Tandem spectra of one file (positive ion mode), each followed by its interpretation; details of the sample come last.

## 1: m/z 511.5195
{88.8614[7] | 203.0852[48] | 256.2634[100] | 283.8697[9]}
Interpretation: Ion formula C32H67N2O2+; adduct and structure open. (p = 0.96). Elutes at 1615 s. Energy setting: 21.
Annotated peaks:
- 256.2634 C16H34NO+

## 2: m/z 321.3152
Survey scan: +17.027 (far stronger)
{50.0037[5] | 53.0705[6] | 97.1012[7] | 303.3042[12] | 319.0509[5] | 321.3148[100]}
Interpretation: Ion formula C22H41O+; adduct and structure open. (p = 1.00). Elutes at 1626 s. Energy setting: 21.
Annotated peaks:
- 97.1012 C7H13+
- 303.3042 C22H39+ (loss of H2O)
- 321.3148 C22H41O+ (precursor)

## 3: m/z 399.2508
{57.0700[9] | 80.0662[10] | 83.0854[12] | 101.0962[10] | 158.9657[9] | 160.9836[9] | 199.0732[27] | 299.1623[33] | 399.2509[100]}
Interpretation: [M+H]+ of C18H39O7P. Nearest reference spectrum Tri(butoxyethyl)phosphate, CCCCOCCOP(=O)(OCCOCCCC)OCCOCCCC; the fit is partial, so an isomer is as likely. Compound class: Organic acids and derivatives > Organic phosphoric acids and derivatives. Elutes at 1599 s. Energy setting: 21.
Annotated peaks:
- 57.0700 C4H9+
- 83.0854 C6H11+
- 101.0962 C6H13O+
- 199.0732 C6H16O5P+
- 299.1623 C12H28O6P+ (loss of C6H12O)
- 399.2509 C18H40O7P+ (precursor)

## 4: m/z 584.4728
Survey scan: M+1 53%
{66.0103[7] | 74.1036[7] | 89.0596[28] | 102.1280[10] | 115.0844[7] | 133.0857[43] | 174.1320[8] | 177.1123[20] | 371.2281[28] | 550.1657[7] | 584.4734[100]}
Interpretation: Ion formula C30H66NO9+; adduct and structure open. Class: Organooxygen compounds. (p = 0.97). Elutes at 1608 s. Energy setting: 21.
Annotated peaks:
- 66.0103 C4H2O+•
- 89.0596 C4H9O2+
- 133.0857 C6H13O3+
- 177.1123 C8H17O4+
- 371.2281 C16H35O9+
- 584.4734 C30H66NO9+ (precursor)

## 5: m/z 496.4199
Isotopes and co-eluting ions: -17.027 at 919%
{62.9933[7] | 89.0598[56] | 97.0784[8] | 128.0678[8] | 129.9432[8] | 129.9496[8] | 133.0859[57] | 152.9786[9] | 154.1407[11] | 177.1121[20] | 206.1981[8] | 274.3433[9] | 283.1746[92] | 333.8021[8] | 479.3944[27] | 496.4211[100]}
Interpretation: C26H58NO7+; most likely C26H54O7 as [M+NH4]+. No structure assigned. (p = 0.94). Elutes at 1617 s. Energy setting: 21.
Annotated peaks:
- 283.1746 C12H27O7+
- 479.3944 C26H55O7+ (loss of NH3)
- 496.4211 C26H58NO7+ (precursor)
Structure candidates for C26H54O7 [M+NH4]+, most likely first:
- 30% 3,6,9,12,15,18-Hexaoxadotriacontan-1-ol, CCCCCCCCCCCCCCOCCOCCOCCOCCOCCOCCO
- 7% CCCCCCCCCCCCC(C)OCCOCCOCCOCCOCCOCCO (in silico)
- 63% other

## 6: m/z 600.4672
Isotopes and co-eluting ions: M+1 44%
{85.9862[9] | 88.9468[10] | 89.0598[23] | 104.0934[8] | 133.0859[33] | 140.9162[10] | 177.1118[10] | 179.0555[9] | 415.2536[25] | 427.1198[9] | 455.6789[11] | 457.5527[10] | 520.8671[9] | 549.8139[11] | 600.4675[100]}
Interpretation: Polidocanol, CCCCCCCCCCCCOCCOCCOCCOCCOCCOCCOCCOCCOCCO or a close isomer (C30H62O10, [M+NH4]+). (p = 1.00). Elutes at 1599 s. Energy setting: 21.
Annotated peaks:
- 89.0598 C4H9O2+
- 133.0859 C6H13O3+
- 177.1118 C8H17O4+
- 179.0555 C6H11O6+
- 415.2536 C18H39O10+ (loss of C12H27N)
- 600.4675 C30H66NO10+ (precursor)
Structure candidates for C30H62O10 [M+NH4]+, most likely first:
- 39% Polidocanol, CCCCCCCCCCCCOCCOCCOCCOCCOCCOCCOCCOCCOCCO
- 61% other

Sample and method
Species: Homo sapiens; human cytomegalovirus
MS platform: Thermo Orbitrap Exploris 240
Study design: Human foreskin fibroblasts infected with HCMV were treated with the viral DNA synthesis inhibitor phosphonoacetic acid or water vehicle. The study tests whether late viral gene expression is required for the increase in phosphatidylcholine lipids seen in infection.
Preparation in this study: Cells scraped in cold 50% methanol, two chloroform extractions, dried under nitrogen, resuspended in chloroform:methanol:isopropanol 1:1:1. Reversed-phase Kinetex C18 LC, Orbitrap Exploris 240, positive mode.
Run details: method: positive mode, reversed phase C18; treatment: HCMV infection with phosphonoacetic acid; time: 72 hours post infection; dose: 100 ug/mL; material: cultured primary fibroblast cells; strain: primary human foreskin fibroblasts (HFF)
Dataset: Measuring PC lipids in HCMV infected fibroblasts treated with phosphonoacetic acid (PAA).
